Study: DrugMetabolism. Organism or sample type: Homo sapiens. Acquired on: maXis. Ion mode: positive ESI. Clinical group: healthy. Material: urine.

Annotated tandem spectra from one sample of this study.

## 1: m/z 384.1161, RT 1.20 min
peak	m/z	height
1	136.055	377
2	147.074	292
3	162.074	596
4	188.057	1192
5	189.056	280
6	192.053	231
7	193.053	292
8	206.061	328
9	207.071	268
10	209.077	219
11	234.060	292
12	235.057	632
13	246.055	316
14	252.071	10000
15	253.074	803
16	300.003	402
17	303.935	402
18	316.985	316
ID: C14H17N5O8, [M+H]+: S-N6-succinyladenosine or an isomer (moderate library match). O=C(O)CC(Nc1ncnc2c1ncn2C1OC(CO)C(O)C1O)C(=O)O. Compound class: Nucleosides, nucleotides, and analogues > Purine nucleosides.
Fragment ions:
- 252.071 C9H10N5O4+

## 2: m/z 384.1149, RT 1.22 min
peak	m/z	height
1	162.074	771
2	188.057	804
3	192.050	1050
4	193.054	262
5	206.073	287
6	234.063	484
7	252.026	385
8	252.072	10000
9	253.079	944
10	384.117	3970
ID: [M+H]+, C14H17N5O8, O=C(O)CC(Nc1ncnc2c1ncn2C1OC(CO)C(O)C1O)C(=O)O, S-N6-succinyladenosine [level 2] Stereochemistry is not determined. Compound class: Purine nucleosides.
Fragment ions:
- 252.072 C9H10N5O4+ (piece *n1cnc2c(NC(CC(=O)O)C(=O)O)ncnc21)
- 384.117 C14H18N5O8+ precursor

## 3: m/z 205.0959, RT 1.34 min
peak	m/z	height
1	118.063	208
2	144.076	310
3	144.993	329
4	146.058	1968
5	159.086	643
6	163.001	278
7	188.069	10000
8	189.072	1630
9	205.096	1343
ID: [M+H]+ of Tryptophan (C11H12N2O2); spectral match. NC(Cc1c[nH]c2ccccc12)C(=O)O The isomer O=C(O)CNCc1c[nH]c2ccccc12 fits about as well. Class: Organoheterocyclic compounds / Indoles and derivatives.
Fragment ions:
- 146.058 C9H8NO+ loss of C2H5NO
- 188.069 C11H10NO2+ loss of NH3
- 205.096 C11H13N2O2+ precursor

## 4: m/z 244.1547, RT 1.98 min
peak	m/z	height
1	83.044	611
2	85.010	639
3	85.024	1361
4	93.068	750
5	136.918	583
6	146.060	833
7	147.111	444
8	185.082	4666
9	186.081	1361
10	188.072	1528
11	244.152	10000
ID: Ion formula C12H22NO4+; adduct and structure open. Class: Fatty Acyls.
Fragment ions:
- 93.068 C7H9+
- 146.060 C9H8NO+ loss of C3H14O3
- 185.082 C9H13O4+ loss of C3H9N
- 244.152 C12H22NO4+ precursor

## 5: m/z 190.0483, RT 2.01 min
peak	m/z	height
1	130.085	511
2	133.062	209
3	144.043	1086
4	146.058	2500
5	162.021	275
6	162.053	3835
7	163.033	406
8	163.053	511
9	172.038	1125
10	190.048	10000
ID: C10H8NO3+; most likely C10H7NO3 as [M+H]+. No structure assigned. Class: Quinolines and derivatives.
Fragment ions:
- 144.043 C9H6NO+ loss of CH2O2
- 146.058 C9H8NO+ loss of CO2
- 162.053 C9H8NO2+ loss of CO
- 172.038 C10H6NO2+ loss of H2O
- 190.048 C10H8NO3+ precursor

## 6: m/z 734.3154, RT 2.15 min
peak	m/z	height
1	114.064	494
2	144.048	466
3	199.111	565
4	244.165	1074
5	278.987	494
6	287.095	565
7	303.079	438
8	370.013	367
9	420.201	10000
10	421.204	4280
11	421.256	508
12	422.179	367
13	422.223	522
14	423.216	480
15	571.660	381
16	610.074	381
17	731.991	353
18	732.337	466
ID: No annotation.

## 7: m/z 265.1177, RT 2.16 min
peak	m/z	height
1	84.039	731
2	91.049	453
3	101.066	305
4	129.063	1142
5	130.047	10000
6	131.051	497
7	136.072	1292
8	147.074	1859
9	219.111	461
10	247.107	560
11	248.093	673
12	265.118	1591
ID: Putatively Phenylacetylglutamine (C13H16N2O4, [M+H]+): NC(=O)CCC(NC(=O)Cc1ccccc1)C(=O)O. Class: Organic acids and derivatives > Carboxylic acids and derivatives.
Fragment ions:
- 91.049 C2H7N2O2+
- 147.074 C5H11N2O3+ (piece *NC(CCC(N)=O)C(=O)O)
- 247.107 C13H15N2O3+ loss of H2O
- 248.093 C13H14NO4+ loss of NH3
- 265.118 C13H17N2O4+ precursor

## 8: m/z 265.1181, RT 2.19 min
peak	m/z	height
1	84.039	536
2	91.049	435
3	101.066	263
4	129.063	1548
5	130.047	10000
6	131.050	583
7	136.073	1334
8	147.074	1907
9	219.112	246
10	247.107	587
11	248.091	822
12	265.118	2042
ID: Phenylacetylglutamine, C13H16N2O4, [M+H]+, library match (level 2). SMILES NC(=O)CCC(NC(=O)Cc1ccccc1)C(=O)O. Belongs to Organic acids and derivatives / Carboxylic acids and derivatives.
Fragment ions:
- 91.049 C2H7N2O2+
- 147.074 C5H11N2O3+ (piece *NC(CCC(N)=O)C(=O)O)
- 247.107 C13H15N2O3+ loss of H2O
- 248.091 C13H14NO4+ loss of NH3
- 265.118 C13H17N2O4+ precursor

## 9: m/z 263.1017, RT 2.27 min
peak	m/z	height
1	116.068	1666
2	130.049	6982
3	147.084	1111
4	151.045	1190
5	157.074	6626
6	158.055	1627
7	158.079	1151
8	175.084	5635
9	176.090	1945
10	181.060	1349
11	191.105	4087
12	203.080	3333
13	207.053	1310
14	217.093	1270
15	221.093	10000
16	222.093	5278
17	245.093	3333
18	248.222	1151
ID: C13H15N2O4+; most likely C13H14N2O4 as [M+H]+. No structure assigned.
Fragment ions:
- 130.049 C5H8NO3+
- 181.060 C8H9N2O3+ loss of C5H6O
- 191.105 C12H15O2+ loss of CN2O2
- 203.080 C11H11N2O2+ loss of C2H4O2
- 221.093 C11H13N2O3+ loss of C2H2O
- 245.093 C13H13N2O3+ loss of H2O

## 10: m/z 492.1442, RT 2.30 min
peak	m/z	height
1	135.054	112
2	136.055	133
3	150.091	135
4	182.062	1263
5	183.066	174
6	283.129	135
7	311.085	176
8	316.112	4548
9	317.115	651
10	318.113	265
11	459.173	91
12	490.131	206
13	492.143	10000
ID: Not annotated.

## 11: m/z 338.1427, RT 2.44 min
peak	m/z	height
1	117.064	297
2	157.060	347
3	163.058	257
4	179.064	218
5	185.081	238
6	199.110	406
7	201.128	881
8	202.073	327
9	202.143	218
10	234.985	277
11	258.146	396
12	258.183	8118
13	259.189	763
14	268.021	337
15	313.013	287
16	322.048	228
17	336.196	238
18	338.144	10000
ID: C17H24NO4S+; most likely C17H23NO4S as [M+H]+. No structure assigned. Class: Morphinans.
Fragment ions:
- 199.110 C14H15O+
- 201.128 C14H17O+
- 258.146 C16H20NO2+ loss of CH4O2S
- 258.183 C17H24NO+ loss of SO3
- 338.144 C17H24NO4S+ precursor
Chance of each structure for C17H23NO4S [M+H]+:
- CN1CCC23CCCCC2C1Cc1ccc(OS(=O)(=O)O)cc13 (in silico): 0.15
- something else: 0.85

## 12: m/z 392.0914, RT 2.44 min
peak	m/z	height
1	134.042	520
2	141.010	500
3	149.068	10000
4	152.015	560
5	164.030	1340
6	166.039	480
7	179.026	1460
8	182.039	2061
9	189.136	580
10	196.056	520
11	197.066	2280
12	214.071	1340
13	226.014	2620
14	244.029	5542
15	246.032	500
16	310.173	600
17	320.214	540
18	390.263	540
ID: C17H18N3O6S+; most likely C17H17N3O6S as [M+H]+. No structure assigned. Class: Benzimidazoles.
Fragment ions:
- 141.010 C5H5N2OS+
- 152.015 C7H6NOS+
- 164.030 C3H6N3O5+
- 179.026 C8H7N2OS+
- 196.056 C4H10N3O6+
Chance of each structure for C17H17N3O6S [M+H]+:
- COc1ccc2nc(S(=O)Cc3ncc(C(=O)O)c(OC)c3CO)[nH]c2c1 (in silico): 0.07
- COc1ccc2nc(S(=O)Cc3ncc(C(=O)O)c(OC)c3OC)[nH]c2c1 (in silico): 0.04
- COc1ccc2nc(S(=O)Cc3ncc(CO)c(OC)c3C(=O)O)[nH]c2c1 (in silico): 0.03
- something else: 0.86
